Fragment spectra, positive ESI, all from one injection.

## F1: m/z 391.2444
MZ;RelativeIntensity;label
60.0453;15;C2H6NO+
87.0563;12;C3H7N2O+
99.0807;27;C6H11O+
149.1083;13;C9H13N2+
150.0764;52;C5H12NO4+
168.1021;95;C9H14NO2+
185.1292;29;C9H17N2O2+
186.1132;57;C9H16NO3+
206.1390;26;C9H20NO4+
217.1705;35;
355.2227;100;C18H31N2O5+ (2 H2O lost)
356.2258;16;
373.2333;98;C18H33N2O6+ (H2O lost)
374.2360;12;
Annotation: Ion C18H35N2O7+, likely [M+H]+ of C18H34N2O7; structure open. Estimated probability 0.98. Retention 334 s.

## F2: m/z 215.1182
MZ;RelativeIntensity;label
80.0505;2;C5H6N+
91.0551;2;C7H7+
94.0653;1;C6H8N+
105.0453;1;C6H5N2+
107.0503;4;C7H7O+
115.0551;3;C9H7+
121.0765;13;C7H9N2+ (C6H6O lost)
139.0869;10;C7H11N2O+ (C6H4 lost)
140.0877;1;
145.0655;1;C10H9O+ (C3H6N2 lost)
155.0610;1;C10H7N2+ (C3H8O lost)
198.0912;1;C13H12NO+ (NH3 lost)
199.0878;1;C12H11N2O+ (CH4 lost)
215.1184;100;C13H15N2O+ precursor
Annotation: Ion C13H15N2O+, likely [M+H]+ of C13H14N2O; structure open. Estimated probability 0.99. Retention 334 s.
Candidates for C13H14N2O [M+H]+, with the chance of each: 4-[(5,6-dimethylpyrazin-2-yl)methyl]phenol, Cc1ncc(Cc2ccc(O)cc2)nc1C 0.07; Cc1cnc(C)c(Cc2ccc(O)cc2)n1 (in silico) 0.03; none of these 0.90

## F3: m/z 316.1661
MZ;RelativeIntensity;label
86.0968;11;C5H12N+
130.0653;100;C9H8N+
132.0450;31;C8H6NO+
146.0606;42;C9H8NO+
155.1191;15;C8H15N2O+
157.0772;31;C10H9N2+
158.0604;25;C10H8NO+
171.1134;48;C8H15N2O2+
175.0874;31;C10H11N2O+
183.1136;21;C9H15N2O2+
243.1496;11;C15H19N2O+ (C2H3NO2 lost)
270.1594;19;
298.1553;95;C17H20N3O2+ (H2O lost)
316.1667;29;C17H22N3O3+ precursor
Annotation: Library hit: CC(C)CC1NC(=O)C2CC3(O)c4ccccc4NC3N2C1=O; C17H21N3O3; [M+H]+. Isomers are not excluded. Compound class: Indoles and derivatives. Retention 336 s.

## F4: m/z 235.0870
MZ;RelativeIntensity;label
92.0503;2;C6H6N+
100.1131;4;
120.0447;5;C7H6NO+
140.0498;9;C10H6N+ (C5H5NO lost)
141.0561;2;
164.0728;2;
167.0609;7;C11H7N2+ (C4H4O lost)
168.0664;2;
169.0773;2;C11H9N2+ (C4H2O lost)
177.1386;2;
205.0763;13;C14H9N2+ (CH2O lost)
206.0834;12;
207.0898;2;
235.0872;100;C15H11N2O+ precursor
Annotation: Ion C15H11N2O+, likely [M+H]+ of C15H10N2O; structure open. Estimated probability 0.97. Retention 336 s.
Candidates for C15H10N2O [M+H]+, with the chance of each: Cc1cc(=O)c2nccc3c4ccccc4n1c23 0.21; 1-(furan-2-yl)-9H-pyrido[3,4-b]indole, c1coc(-c2nccc3c2[nH]c2ccccc23)c1 0.04; 1-(furan-3-yl)-9H-pyrido[3,4-b]indole, c1ccc2c(c1)[nH]c1c(-c3ccoc3)nccc12 0.03; none of these 0.72

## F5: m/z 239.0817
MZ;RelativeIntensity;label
65.0390;1;C5H5+
75.0230;1;
90.0343;2;C6H4N+
92.0496;5;C6H6N+
95.0495;1;
100.1131;1;
102.0349;1;C7H4N+
105.0439;1;
120.0449;21;C7H6NO+
121.0427;2;
130.0407;2;
145.0407;1;
221.0718;1;C14H9N2O+ (H2O lost)
239.0817;100;C14H11N2O2+ precursor
Annotation: Composition C14H11N2O2+; not identified further. Estimated probability 0.99. Retention 333 s.

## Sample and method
Organism: Streptomyces sp. BRA-346
Acquired on: ESI-qQTOF Impact II
Study design: Streptomyces sp. BRA-346 was cultured in A1 medium with or without chemical elicitors to induce epoxyketone peptide production. Crude ethyl acetate extracts and 50% methanol C8 fractions were compared by UPLC-MS/MS and molecular networking.
This injection: dose: 100 ug/ml; treatment: ampicillin; medium: A1 medium
Study: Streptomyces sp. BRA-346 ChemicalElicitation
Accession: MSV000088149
